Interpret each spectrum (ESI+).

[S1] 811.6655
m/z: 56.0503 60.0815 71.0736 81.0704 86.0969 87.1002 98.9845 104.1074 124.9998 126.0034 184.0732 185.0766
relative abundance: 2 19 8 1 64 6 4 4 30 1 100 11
label: - [C3H10N+] - - [C5H12N+] - [H4O4P+] - [C2H6O4P+] - [C5H15NO4P+] -
Interpretation: Lipid: SM 42:3;O2 (C47H91N2O6P, [M+H]+). Retention 13.6 min.

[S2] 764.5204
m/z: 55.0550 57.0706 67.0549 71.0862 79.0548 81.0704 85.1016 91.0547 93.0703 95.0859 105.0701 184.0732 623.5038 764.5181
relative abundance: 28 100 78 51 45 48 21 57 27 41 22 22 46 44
label: [C4H7+] [C4H9+] [C5H7+] [C5H11+] [C6H7+] [C6H9+] [C6H13+] [C7H7+] [C7H9+] [C7H11+] [C8H9+] [C5H15NO4P+] - [C43H75NO8P+ precursor]
Interpretation: Composition C43H75NO8P+; not identified further. Retention 13.6 min.

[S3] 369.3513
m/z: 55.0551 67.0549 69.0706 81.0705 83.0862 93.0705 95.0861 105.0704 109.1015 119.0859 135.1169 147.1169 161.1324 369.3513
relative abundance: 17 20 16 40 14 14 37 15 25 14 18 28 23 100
label: [C4H7+] [C5H7+] [C5H9+] [C6H9+] [C6H11+] [C7H9+] [C7H11+] [C8H9+] [C8H13+] [C9H11+] [C10H15+] [C11H15+] [C12H17+] [C27H45+ precursor]
Interpretation: Composition C27H45+; not identified further. Retention 14.0 min.

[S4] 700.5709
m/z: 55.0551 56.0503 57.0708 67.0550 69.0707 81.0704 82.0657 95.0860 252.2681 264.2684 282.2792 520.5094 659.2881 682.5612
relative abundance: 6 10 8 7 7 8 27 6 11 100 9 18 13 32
label: [C4H7+] [C3H6N+] [C4H9+] [C5H7+] [C5H9+] [C6H9+] [C5H8N+] [C7H11+] [C17H34N+] [C18H34N+] [C18H36NO+] [C34H66NO2+] - [C40H76NO7+ (loss of H2O)]
Interpretation: HexCer 18:1;O2/16:0, C40H77NO8, [M+H]+; hexosylceramide by its class-specific fragments. Retention 14.0 min.

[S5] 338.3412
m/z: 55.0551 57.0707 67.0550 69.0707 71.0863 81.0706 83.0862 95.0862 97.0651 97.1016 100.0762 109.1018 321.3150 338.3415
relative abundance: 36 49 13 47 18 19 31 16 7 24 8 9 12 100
label: [C4H7+] [C4H9+] [C5H7+] [C5H9+] [C5H11+] [C6H9+] [C6H11+] [C7H11+] [C6H9O+] [C7H13+] [C5H10NO+] [C8H13+] [C22H41O+ (loss of NH3)] [C22H44NO+ precursor]
Interpretation: C22H43NO, seen as [M+H]+: FA 22:1 amide. Retention 14.0 min.

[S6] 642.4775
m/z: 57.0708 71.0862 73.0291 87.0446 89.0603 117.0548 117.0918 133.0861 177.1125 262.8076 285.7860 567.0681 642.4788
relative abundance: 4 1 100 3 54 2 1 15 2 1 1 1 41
label: - - [C3H5O2+] - [C4H9O2+] - - [C6H13O3+] - - - - [C32H68NO11+ precursor]
Interpretation: Likely formula C32H64O11 ([M+NH4]+, ion C32H68NO11+). Retention 14.0 min.
Ranked candidates for C32H64O11 [M+NH4]+: CCCCCCCCCCCCCOCCOCCOCCOCCOCCOCCOCCOCCOCCOC=O (in silico), p=5%; CCCCCCCCCCCCCC(=O)OCCOCCOCCOCCOCCOCCOCCOCCOCCO, p=4%; CCCCCCCCCCCCOCCOCCOCCOCCOCCOCCOCCOCCOCCOC(C)=O, p=4%; not listed, p=87%

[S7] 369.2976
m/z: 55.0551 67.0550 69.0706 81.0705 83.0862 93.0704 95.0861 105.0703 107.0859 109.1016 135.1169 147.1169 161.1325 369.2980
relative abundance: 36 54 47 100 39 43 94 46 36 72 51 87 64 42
label: [C4H7+] [C5H7+] [C5H9+] [C6H9+] [C6H11+] [C7H9+] [C7H11+] [C8H9+] [C8H11+] [C8H13+] [C10H15+] [C11H15+] [C12H17+] [C22H41O4+ precursor]
Interpretation: Composition C22H41O4+; not identified further. Retention 14.3 min.

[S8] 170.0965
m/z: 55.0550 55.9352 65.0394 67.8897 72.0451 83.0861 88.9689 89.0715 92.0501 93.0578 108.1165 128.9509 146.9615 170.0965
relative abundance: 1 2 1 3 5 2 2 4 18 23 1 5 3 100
label: [C4H7+] - [C5H5+] - - - - - [C6H6N+ (loss of C6H6)] [C6H7N+•] - - - [C12H12N+ precursor]
Interpretation: Composition C12H12N+; not identified further. Likely class: Benzene and substituted derivatives. Retention 14.3 min.

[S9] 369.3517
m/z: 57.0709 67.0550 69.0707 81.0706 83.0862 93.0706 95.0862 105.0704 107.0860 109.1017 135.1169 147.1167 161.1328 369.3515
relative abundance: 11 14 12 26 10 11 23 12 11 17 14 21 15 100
label: [C4H9+] [C5H7+] [C5H9+] [C6H9+] [C6H11+] [C7H9+] [C7H11+] [C8H9+] [C8H11+] [C8H13+] [C10H15+] [C11H15+] [C12H17+] [C27H45+ precursor]
Interpretation: Composition C27H45+; not identified further. Likely class: Steroids and steroid derivatives. Retention 14.5 min.

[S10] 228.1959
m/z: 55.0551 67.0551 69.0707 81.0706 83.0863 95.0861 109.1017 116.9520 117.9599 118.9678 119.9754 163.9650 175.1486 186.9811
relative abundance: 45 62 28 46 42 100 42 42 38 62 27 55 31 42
label: [C4H7+] [C5H7+] [C5H9+] [C6H9+] [C6H11+] [C7H11+] [C8H13+] - - - - - [C13H19+ (loss of 2 H2O + NH3)] -
Interpretation: Composition C13H26NO2+; not identified further. Retention 14.6 min.

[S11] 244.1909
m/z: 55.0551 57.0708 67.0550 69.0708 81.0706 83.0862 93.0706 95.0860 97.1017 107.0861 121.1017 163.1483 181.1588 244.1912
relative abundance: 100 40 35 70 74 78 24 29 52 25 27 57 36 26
label: [C4H7+] [C4H9+] [C5H7+] [C5H9+] [C6H9+] [C6H11+] [C7H9+] [C7H11+] [C7H13+] [C8H11+] [C9H13+] [C12H19+ (loss of CH7NO3)] [C12H21O+ (loss of CH5NO2)] [C13H26NO3+ precursor]
Interpretation: Composition C13H26NO3+; not identified further. Retention 14.6 min.

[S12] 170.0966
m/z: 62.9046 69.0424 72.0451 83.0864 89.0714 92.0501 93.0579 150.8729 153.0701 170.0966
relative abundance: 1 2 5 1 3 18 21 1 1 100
label: - - - - - [C6H6N+ (loss of C6H6)] [C6H7N+•] - [C12H9+ (loss of NH3)] [C12H12N+ precursor]
Interpretation: Composition C12H12N+; not identified further. Retention 14.7 min.

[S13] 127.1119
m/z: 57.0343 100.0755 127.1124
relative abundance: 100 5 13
label: [C3H5O+ (loss of C5H10)] - [C8H15O+ precursor]
Interpretation: Composition C8H15O+; not identified further. Retention 15.2 min.

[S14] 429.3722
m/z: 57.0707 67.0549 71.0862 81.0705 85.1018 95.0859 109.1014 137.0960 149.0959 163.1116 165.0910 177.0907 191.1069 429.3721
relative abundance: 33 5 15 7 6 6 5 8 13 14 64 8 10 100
label: [C4H9+] [C5H7+] [C5H11+] [C6H9+] [C6H13+] [C7H11+] [C8H13+] [C9H13O+] [C10H13O+] [C11H15O+] [C10H13O2+] [C11H13O2+] [C12H15O2+] [C29H49O2+ precursor]
Interpretation: Ion formula probably C29H49O2+. Retention 15.3 min.

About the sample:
Source: Mus musculus domesticus
Instrument: Q Exactive
Material: serum
Data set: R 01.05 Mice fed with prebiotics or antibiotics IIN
